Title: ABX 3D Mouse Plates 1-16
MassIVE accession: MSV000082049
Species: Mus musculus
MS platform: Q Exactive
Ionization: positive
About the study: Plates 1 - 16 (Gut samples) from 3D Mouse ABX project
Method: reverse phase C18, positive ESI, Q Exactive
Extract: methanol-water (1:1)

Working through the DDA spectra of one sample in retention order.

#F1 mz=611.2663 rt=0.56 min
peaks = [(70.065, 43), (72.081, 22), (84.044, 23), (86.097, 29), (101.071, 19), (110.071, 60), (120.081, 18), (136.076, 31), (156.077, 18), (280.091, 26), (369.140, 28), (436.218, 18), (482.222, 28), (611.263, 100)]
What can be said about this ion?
Ion C24H40N6NaO11+, likely [M+Na]+ of C24H40N6O11; structure open. Class: Polypeptides. Estimated probability 0.95.
Peak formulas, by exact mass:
  611.263 = C24H40N6NaO11+ precursor
  482.222 = C19H33N5NaO8+
  280.091 = C10H15N3NaO5+
  156.077 = C6H10N3O2+
  136.076 = C8H10NO+
  120.081 = C8H10N+
  110.071 = C5H8N3+
  101.071 = C4H9N2O+
  86.097 = C5H12N+
  84.044 = C4H6NO+
  72.081 = C4H10N+
  70.065 = C4H8N+

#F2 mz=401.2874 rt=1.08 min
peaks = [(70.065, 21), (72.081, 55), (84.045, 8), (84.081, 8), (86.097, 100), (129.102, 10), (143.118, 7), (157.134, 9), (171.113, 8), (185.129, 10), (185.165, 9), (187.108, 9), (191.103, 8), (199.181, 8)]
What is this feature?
Ion C18H37N6O4+, likely [M+H]+ of C18H36N6O4; structure open. Estimated probability 0.92.
Peak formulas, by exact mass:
  199.181 = C11H23N2O+
  187.108 = C8H15N2O3+
  185.165 = C10H21N2O+
  185.129 = C9H17N2O2+
  171.113 = C8H15N2O2+
  157.134 = C8H17N2O+
  143.118 = C7H15N2O+
  86.097 = C5H12N+
  84.081 = C5H10N+
  84.045 = C4H6NO+
  72.081 = C4H10N+
  70.065 = C4H8N+

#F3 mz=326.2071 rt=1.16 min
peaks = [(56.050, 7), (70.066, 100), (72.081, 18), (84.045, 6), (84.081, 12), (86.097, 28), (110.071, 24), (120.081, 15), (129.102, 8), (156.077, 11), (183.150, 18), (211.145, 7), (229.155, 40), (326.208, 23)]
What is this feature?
Ion C16H28N3O4+, likely [M+H]+ of C16H27N3O4; structure open. Estimated probability 0.93.
Peak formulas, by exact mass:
  326.208 = C16H28N3O4+ precursor
  229.155 = C11H21N2O3+ loss of C5H7NO
  211.145 = C11H19N2O2+
  183.150 = C10H19N2O+
  156.077 = C6H10N3O2+
  120.081 = C8H10N+
  110.071 = C5H8N3+
  86.097 = C5H12N+
  84.081 = C5H10N+
  84.045 = C4H6NO+
  72.081 = C4H10N+
  70.066 = C4H8N+
  56.050 = C3H6N+
Chance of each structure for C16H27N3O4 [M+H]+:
  Pro-Ile-Pro, CCC(C)C(NC(=O)C1CCCN1)C(=O)N1CCCC1C(=O)O: 0.15
  Ile-Pro-Pro, CCC(C)C(N)C(=O)N1CCCC1C(=O)N1CCCC1C(=O)O: 0.08
  Pro-Leu-Pro, CC(C)CC(NC(=O)C1CCCN1)C(=O)N1CCCC1C(=O)O: 0.07
  other: 0.70

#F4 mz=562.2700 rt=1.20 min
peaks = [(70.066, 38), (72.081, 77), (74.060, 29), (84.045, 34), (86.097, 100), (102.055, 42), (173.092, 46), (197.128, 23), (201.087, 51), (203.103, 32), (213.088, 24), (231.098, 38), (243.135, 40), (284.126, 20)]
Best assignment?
Ion C23H40N5O11+, likely [M+H]+ of C23H39N5O11; structure open. Estimated probability 0.95.
Peak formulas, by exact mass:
  243.135 = C11H19N2O4+
  231.098 = C9H15N2O5+
  213.088 = C9H13N2O4+
  203.103 = C8H15N2O4+
  201.087 = C8H13N2O4+
  197.128 = C10H17N2O2+
  173.092 = C7H13N2O3+
  102.055 = C4H8NO2+
  86.097 = C5H12N+
  84.045 = C4H6NO+
  74.060 = C3H8NO+
  72.081 = C4H10N+
  70.066 = C4H8N+

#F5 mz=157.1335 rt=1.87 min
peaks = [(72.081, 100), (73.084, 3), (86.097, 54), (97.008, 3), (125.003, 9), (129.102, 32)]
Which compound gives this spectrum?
Composition C8H17N2O+; not identified further. Estimated probability 0.99.
Peak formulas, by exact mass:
  86.097 = C5H12N+ loss of C3H5NO
  72.081 = C4H10N+ loss of C4H7NO

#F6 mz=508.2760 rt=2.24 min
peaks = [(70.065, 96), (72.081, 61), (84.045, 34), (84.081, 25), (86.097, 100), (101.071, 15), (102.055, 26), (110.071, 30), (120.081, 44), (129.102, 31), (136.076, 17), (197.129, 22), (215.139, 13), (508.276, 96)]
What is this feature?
Composition C24H38N5O7+; not identified further. This ion alone may not settle the call. Estimated probability 0.94.
Peak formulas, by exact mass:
  508.276 = C24H38N5O7+ precursor
  215.139 = C10H19N2O3+
  197.129 = C10H17N2O2+
  136.076 = C8H10NO+
  120.081 = C8H10N+
  110.071 = C5H8N3+
  102.055 = C4H8NO2+
  101.071 = C4H9N2O+
  86.097 = C5H12N+
  84.081 = C5H10N+
  84.045 = C4H6NO+
  72.081 = C4H10N+
  70.065 = C4H8N+

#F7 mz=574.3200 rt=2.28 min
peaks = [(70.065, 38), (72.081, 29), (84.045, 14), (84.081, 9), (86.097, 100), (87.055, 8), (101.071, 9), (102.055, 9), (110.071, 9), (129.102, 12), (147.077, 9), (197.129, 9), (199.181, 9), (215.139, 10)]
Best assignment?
Composition C24H44N7O9+; not identified further. This ion alone may not settle the call. Estimated probability 0.90.
Peak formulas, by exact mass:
  215.139 = C10H19N2O3+
  199.181 = C11H23N2O+
  197.129 = C10H17N2O2+
  147.077 = C5H11N2O3+
  110.071 = C5H8N3+
  102.055 = C4H8NO2+
  101.071 = C4H9N2O+
  87.055 = C3H7N2O+
  86.097 = C5H12N+
  84.081 = C5H10N+
  84.045 = C4H6NO+
  72.081 = C4H10N+
  70.065 = C4H8N+

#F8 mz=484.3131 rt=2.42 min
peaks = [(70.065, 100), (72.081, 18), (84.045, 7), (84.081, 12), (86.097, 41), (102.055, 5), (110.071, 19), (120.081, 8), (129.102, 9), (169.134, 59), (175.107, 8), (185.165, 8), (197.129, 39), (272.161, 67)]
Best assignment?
Ion C23H42N5O6+, likely [M+H]+ of C23H41N5O6; structure open. Class: Polypeptides. Estimated probability 0.97.
Peak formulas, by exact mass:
  272.161 = C12H22N3O4+
  197.129 = C10H17N2O2+
  185.165 = C10H21N2O+
  175.107 = C7H15N2O3+
  169.134 = C9H17N2O+
  120.081 = C8H10N+
  110.071 = C5H8N3+
  102.055 = C4H8NO2+
  86.097 = C5H12N+
  84.081 = C5H10N+
  84.045 = C4H6NO+
  72.081 = C4H10N+
  70.065 = C4H8N+
